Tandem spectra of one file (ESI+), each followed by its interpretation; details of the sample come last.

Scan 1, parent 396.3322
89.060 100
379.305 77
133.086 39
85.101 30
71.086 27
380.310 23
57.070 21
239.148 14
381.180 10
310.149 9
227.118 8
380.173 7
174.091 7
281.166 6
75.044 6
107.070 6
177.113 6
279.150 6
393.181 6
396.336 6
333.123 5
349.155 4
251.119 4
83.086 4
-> C20H46NO6+; most likely C20H42O6 as [M+NH4]+. No structure assigned. Likely class: Organooxygen compounds. RT = 2110 s.
Candidates for C20H42O6 [M+NH4]+, with the chance of each: 2-[2-[2-[2-(2-decoxyethoxy)ethoxy]ethoxy]ethoxy]ethanol, CCCCCCCCCCOCCOCCOCCOCCOCCO (0.52); CCCCC(C)CCCCOCCOCCOCCOCCOCCO (0.06); CCCCCCC(C)CCOCCOCCOCCOCCOCCO (0.05); CC(C)CCCCCCCOCCOCCOCCOCCOCCO (0.04); CCCCCC(C)CCCOCCOCCOCCOCCOCCO (0.04); not listed (0.29)
Assigned peaks: 57.070 C4H9+; 71.086 C5H11+; 75.044 C3H7O2+; 83.086 C6H11+; 85.101 C6H13+; 89.060 C4H9O2+; 107.070 C4H11O3+; 133.086 C6H13O3+; 177.113 C8H17O4+; 239.148 C10H23O6+ loss of C10H23N; 379.305 C20H43O6+ loss of NH3; 396.336 precursor

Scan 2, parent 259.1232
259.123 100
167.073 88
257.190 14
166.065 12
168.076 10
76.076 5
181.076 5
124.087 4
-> C18H15N2+; most likely C18H14N2 as [M+H]+. No structure assigned. Likely class: Indoles and derivatives. RT = 2006 s.
Candidates for C18H14N2 [M+H]+, with the chance of each: N-phenylcarbazol-9-amine, c1ccc(Nn2c3ccccc3c3ccccc32)cc1 (0.39); not listed (0.61)
Assigned peaks: 166.065 C12H8N+ loss of C6H7N; 167.073 C12H9N+•; 181.076 C12H9N2+ loss of C6H6; 259.123 precursor

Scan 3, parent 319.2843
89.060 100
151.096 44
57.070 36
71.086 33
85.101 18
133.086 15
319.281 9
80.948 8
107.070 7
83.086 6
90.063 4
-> Ion formula C18H39O4+; adduct and structure open. Likely class: Organooxygen compounds. RT = 2084 s.
Assigned peaks: 57.070 C4H9+; 71.086 C5H11+; 83.086 C6H11+; 85.101 C6H13+; 107.070 C4H11O3+; 151.096 C6H15O4+ loss of C12H24; 319.281 precursor

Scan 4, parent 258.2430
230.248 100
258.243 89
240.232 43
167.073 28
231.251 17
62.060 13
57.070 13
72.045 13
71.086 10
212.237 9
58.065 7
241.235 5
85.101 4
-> C15H32NO2+; most likely C15H31NO2 as [M+H]+. No structure assigned. Likely class: Carboxylic acids and derivatives. RT = 2109 s.
Candidates for C15H31NO2 [M+H]+, with the chance of each: CCCCCCCCCCCCN(C=O)CCO (in silico) (0.20); not listed (0.80)
Assigned peaks: 57.070 C4H9+; 58.065 C3H8N+; 62.060 C2H8NO+ loss of C13H24O; 71.086 C5H11+ loss of C10H21NO2; 72.045 C3H6NO+ loss of C12H26O; 85.101 C6H13+ loss of C9H19NO2; 212.237 C14H30N+ loss of CH2O2; 230.248 C14H32NO+ loss of CO; 240.232 C15H30NO+ loss of H2O; 258.243 precursor

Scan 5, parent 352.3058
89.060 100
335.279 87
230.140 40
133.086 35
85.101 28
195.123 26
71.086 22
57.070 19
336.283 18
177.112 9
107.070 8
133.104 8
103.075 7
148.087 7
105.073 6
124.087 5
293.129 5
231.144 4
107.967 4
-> C18H42NO5+; most likely C18H38O5 as [M+NH4]+. No structure assigned. Likely class: Organooxygen compounds. RT = 2090 s.
Candidates for C18H38O5 [M+NH4]+, with the chance of each: 2-[2-[2-(2-decoxyethoxy)ethoxy]ethoxy]ethanol, CCCCCCCCCCOCCOCCOCCOCCO (0.37); 2-[2-[2-[2-(8-methylnonoxy)ethoxy]ethoxy]ethoxy]ethanol, CC(C)CCCCCCCOCCOCCOCCOCCO (0.05); not listed (0.58)
Assigned peaks: 57.070 C4H9+; 71.086 C5H11+; 85.101 C6H13+; 103.075 C5H11O2+; 107.070 C4H11O3+; 195.123 C8H19O5+ loss of C10H23N; 335.279 C18H39O5+ loss of NH3

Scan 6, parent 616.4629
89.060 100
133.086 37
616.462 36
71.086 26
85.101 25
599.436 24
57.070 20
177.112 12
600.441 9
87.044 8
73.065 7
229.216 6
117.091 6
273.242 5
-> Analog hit: Polidocanol | CCCCCCCCCCCCOCCOCCOCCOCCOCCOCCOCCOCCOCCO | [M+NH4]+ | delta +15.9949 | +O. 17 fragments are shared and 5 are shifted. Likely C30H62O11, observed as [M+NH4]+. Probably an extra oxygen (hydroxylated or oxidized form); the site is not known. The scaffold is a hypothesis. RT = 2145 s.
Assigned peaks: 57.070 C4H9+; 71.086 C5H11+; 73.065 C4H9O+; 85.101 C6H13+; 87.044 C4H7O2+; 89.060 C4H9O2+; 117.091 C6H13O2+; 133.086 C6H13O3+; 177.112 C8H17O4+; 229.216 C14H29O2+; 273.242 C16H33O3+; 599.436 C30H63O11+ loss of NH3; 616.462 precursor

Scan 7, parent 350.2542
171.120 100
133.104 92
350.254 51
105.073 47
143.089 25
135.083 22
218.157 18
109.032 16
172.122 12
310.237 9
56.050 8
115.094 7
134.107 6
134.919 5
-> Not annotated. RT = 2027 s

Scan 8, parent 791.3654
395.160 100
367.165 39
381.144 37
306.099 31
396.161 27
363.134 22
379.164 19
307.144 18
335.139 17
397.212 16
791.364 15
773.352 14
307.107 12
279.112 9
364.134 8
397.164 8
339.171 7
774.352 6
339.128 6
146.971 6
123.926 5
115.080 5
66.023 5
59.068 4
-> No annotation. RT = 2123 s

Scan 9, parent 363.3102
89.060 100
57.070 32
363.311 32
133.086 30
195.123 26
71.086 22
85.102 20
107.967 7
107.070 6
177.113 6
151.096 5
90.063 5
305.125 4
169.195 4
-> C20H42O5, [M+H]+: 3,6,9,12-Tetraoxatetracosan-1-ol or an isomer (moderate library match). CCCCCCCCCCCCOCCOCCOCCOCCO Branching and double-bond position are not determined by this spectrum. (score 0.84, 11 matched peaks). RT = 2142 s.
Assigned peaks: 57.070 C4H9+; 71.086 C5H11+; 85.102 C6H13+; 107.070 C4H11O3+; 151.096 C6H15O4+; 169.195 C12H25+ loss of C8H18O5; 195.123 C8H19O5+ loss of C12H24; 363.311 precursor

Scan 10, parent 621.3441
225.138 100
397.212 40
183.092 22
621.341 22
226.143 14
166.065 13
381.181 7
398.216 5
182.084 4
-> Unassigned. RT = 2056 s

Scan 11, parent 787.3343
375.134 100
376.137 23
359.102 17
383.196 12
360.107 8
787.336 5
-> Unassigned. RT = 2005 s

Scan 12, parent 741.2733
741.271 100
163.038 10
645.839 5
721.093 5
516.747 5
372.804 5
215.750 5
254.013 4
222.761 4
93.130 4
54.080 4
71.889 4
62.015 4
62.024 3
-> No confident match or formula. RT = 2009 s

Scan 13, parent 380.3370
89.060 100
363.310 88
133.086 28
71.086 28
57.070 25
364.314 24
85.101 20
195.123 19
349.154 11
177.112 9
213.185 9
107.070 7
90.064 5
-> [M+NH4]+ of C20H42O5: 3,6,9,12-Tetraoxatetracosan-1-ol, CCCCCCCCCCCCOCCOCCOCCOCCO, or an isomer much like it. Likely class: Organooxygen compounds. RT = 2138 s.
Candidates for C20H42O5 [M+NH4]+, with the chance of each: 3,6,9,12-Tetraoxatetracosan-1-ol, CCCCCCCCCCCCOCCOCCOCCOCCO (0.38); 2-[2-[2-[2-(9-methylundecoxy)ethoxy]ethoxy]ethoxy]ethanol, CCC(C)CCCCCCCCOCCOCCOCCOCCO (0.03); 2-[2-[2-[2-(10-methylundecoxy)ethoxy]ethoxy]ethoxy]ethanol, CC(C)CCCCCCCCCOCCOCCOCCOCCO (0.03); not listed (0.56)
Assigned peaks: 57.070 C4H9+; 71.086 C5H11+; 85.101 C6H13+; 107.070 C4H11O3+; 195.123 C8H19O5+ loss of C12H27N; 363.310 C20H43O5+ loss of NH3

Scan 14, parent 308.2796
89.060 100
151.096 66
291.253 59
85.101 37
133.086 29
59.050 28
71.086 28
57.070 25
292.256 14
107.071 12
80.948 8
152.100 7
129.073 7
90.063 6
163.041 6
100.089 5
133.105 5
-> C16H38NO4+; most likely C16H34O4 as [M+NH4]+. No structure assigned. Likely class: Organooxygen compounds. RT = 2059 s.
Candidates for C16H34O4 [M+NH4]+, with the chance of each: 2-[2-(2-decoxyethoxy)ethoxy]ethanol, CCCCCCCCCCOCCOCCOCCO (0.49); 2-[2-[2-(8-methylnonoxy)ethoxy]ethoxy]ethanol, CC(C)CCCCCCCOCCOCCOCCO (0.14); 2-[2-[2-(3-methylnonoxy)ethoxy]ethoxy]ethanol, CCCCCCC(C)CCOCCOCCOCCO (0.06); 2-[2-[2-(7-methylnonoxy)ethoxy]ethoxy]ethanol, CCC(C)CCCCCCOCCOCCOCCO (0.04); not listed (0.27)
Assigned peaks: 57.070 C4H9+; 59.050 C3H7O+; 71.086 C5H11+; 85.101 C6H13+; 107.071 C4H11O3+; 151.096 C6H15O4+ loss of C10H23N; 291.253 C16H35O4+ loss of NH3

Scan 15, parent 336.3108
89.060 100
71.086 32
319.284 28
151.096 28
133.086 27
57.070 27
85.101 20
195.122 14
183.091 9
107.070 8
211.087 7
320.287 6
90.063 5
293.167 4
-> [M+NH4]+ of C18H38O4: Triethylene Glycol Monododecyl Ether, CCCCCCCCCCCCOCCOCCOCCO, or an isomer much like it. Likely class: Organooxygen compounds. RT = 2090 s.
Candidates for C18H38O4 [M+NH4]+, with the chance of each: Triethylene Glycol Monododecyl Ether, CCCCCCCCCCCCOCCOCCOCCO (0.39); 2-[2-[2-(10-methylundecoxy)ethoxy]ethoxy]ethanol, CC(C)CCCCCCCCCOCCOCCOCCO (0.03); not listed (0.58)
Assigned peaks: 57.070 C4H9+; 71.086 C5H11+; 85.101 C6H13+; 107.070 C4H11O3+; 151.096 C6H15O4+ loss of C12H27N; 319.284 C18H39O4+ loss of NH3

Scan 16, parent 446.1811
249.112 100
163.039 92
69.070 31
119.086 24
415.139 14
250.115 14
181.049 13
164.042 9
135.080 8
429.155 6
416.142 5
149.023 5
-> C23H28NO8+; most likely C23H24O8 as [M+NH4]+. No structure assigned. RT = 2149 s.
Candidates for C23H24O8 [M+NH4]+, with the chance of each: COC(=O)c1ccc(C(=O)OCC(C)(C)COC(=O)c2ccc(C(=O)OC)cc2)cc1 (in silico) (0.22); not listed (0.78)
Assigned peaks: 69.070 C5H9+; 119.086 C9H11+; 135.080 C9H11O+; 149.023 C8H5O3+; 163.039 C9H7O3+; 181.049 C9H9O4+; 249.112 C14H17O4+ loss of C9H11NO4; 415.139 C22H23O8+ loss of CH5N; 429.155 C23H25O8+ loss of NH3

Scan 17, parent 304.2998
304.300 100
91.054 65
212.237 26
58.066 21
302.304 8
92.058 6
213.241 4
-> [M]+ of C21H38N: Benzododecinium, CCCCCCCCCCCC[N+](C)(C)Cc1ccccc1, or an isomer much like it. Likely class: Benzene and substituted derivatives. RT = 2149 s.
Candidates for C21H38N [M]+, with the chance of each: Benzododecinium, CCCCCCCCCCCC[N+](C)(C)Cc1ccccc1 (0.95); not listed (0.05)
Assigned peaks: 58.066 C3H8N+; 91.054 C7H7+; 212.237 C14H30N+ loss of C7H8; 304.300 precursor

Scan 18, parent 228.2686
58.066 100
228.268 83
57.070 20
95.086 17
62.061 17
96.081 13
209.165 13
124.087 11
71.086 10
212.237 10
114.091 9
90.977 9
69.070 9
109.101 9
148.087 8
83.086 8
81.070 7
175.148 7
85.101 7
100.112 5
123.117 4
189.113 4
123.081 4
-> Ion formula C15H34N+; adduct and structure open. RT = 2035 s.
Assigned peaks: 57.070 C4H9+ loss of C11H25N; 69.070 C5H9+ loss of C10H25N; 71.086 C5H11+ loss of C10H23N; 83.086 C6H11+ loss of C9H23N; 85.101 C6H13+ loss of C9H21N; 212.237 C14H30N+ loss of CH4; 228.268 precursor

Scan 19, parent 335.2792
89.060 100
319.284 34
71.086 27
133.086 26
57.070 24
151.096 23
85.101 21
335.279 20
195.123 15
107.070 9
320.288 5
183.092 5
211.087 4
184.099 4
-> C18H39O5+; most likely C18H38O5 as [M+H]+. No structure assigned. Likely class: Organooxygen compounds. RT = 2089 s.
Candidates for C18H38O5 [M+H]+, with the chance of each: 2-[2-[2-(2-decoxyethoxy)ethoxy]ethoxy]ethanol, CCCCCCCCCCOCCOCCOCCOCCO (0.44); 2-[2-[2-[2-(8-methylnonoxy)ethoxy]ethoxy]ethoxy]ethanol, CC(C)CCCCCCCOCCOCCOCCOCCO (0.04); 2-[2-[2-[2-(3-methylnonoxy)ethoxy]ethoxy]ethoxy]ethanol, CCCCCCC(C)CCOCCOCCOCCOCCO (0.03); not listed (0.49)
Assigned peaks: 57.070 C4H9+; 71.086 C5H11+; 85.101 C6H13+; 107.070 C4H11O3+; 151.096 C6H15O4+ loss of C12H24O; 195.123 C8H19O5+ loss of C10H20; 335.279 precursor

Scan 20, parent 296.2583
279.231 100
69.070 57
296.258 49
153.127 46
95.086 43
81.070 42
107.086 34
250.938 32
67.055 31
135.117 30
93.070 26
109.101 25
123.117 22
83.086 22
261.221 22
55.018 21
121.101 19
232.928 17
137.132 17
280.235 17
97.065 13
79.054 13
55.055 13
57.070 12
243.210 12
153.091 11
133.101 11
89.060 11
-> Ion formula C18H34NO2+; adduct and structure open. This ion alone may not settle the call. RT = 2068 s.
Assigned peaks: 55.018 C3H3O+; 55.055 C4H7+; 57.070 C4H9+; 67.055 C5H7+; 69.070 C5H9+; 79.054 C6H7+; 81.070 C6H9+; 83.086 C6H11+; 93.070 C7H9+; 95.086 C7H11+; 97.065 C6H9O+ loss of C12H25NO; 107.086 C8H11+ loss of C10H23NO2; 109.101 C8H13+ loss of C10H21NO2; 121.101 C9H13+ loss of C9H21NO2; 123.117 C9H15+ loss of C9H19NO2; 133.101 C10H13+ loss of C8H21NO2; 135.117 C10H15+ loss of C8H19NO2; 137.132 C10H17+ loss of C8H17NO2; 153.091 C9H13O2+ loss of C9H21N; 153.127 C10H17O+ loss of C8H17NO; 243.210 C18H27+ loss of 2 H2O + NH3; 261.221 C18H29O+ loss of H2O + NH3; 279.231 C18H31O2+ loss of NH3; 296.258 precursor

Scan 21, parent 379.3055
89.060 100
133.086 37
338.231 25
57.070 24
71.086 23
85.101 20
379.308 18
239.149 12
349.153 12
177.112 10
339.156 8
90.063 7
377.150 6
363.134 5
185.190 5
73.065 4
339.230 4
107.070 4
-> Ion formula C20H43O6+; adduct and structure open. Likely class: Organooxygen compounds. RT = 2105 s.
Assigned peaks: 57.070 C4H9+; 71.086 C5H11+; 73.065 C4H9O+; 85.101 C6H13+; 89.060 C4H9O2+; 107.070 C4H11O3+; 133.086 C6H13O3+; 177.112 C8H17O4+; 185.190 C12H25O+ loss of C8H18O5; 239.149 C10H23O6+ loss of C10H20; 379.308 precursor

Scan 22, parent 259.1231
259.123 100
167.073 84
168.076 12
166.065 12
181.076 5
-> C18H15N2+; most likely C18H14N2 as [M+H]+. No structure assigned. Likely class: Indoles and derivatives. RT = 2034 s.
Candidates for C18H14N2 [M+H]+, with the chance of each: N-phenylcarbazol-9-amine, c1ccc(Nn2c3ccccc3c3ccccc32)cc1 (0.39); not listed (0.61)
Assigned peaks: 166.065 C12H8N+ loss of C6H7N; 167.073 C12H9N+•; 181.076 C12H9N2+ loss of C6H6; 259.123 precursor

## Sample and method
Source: Mitragyna speciosa
MS platform: Q Exactive Plus
Strain: red vein
Material: leaf
Method: positive mode, Q Exactive Plus
Data set: Mitragyna speciosa alkaloid fraction from MeOH crude extract
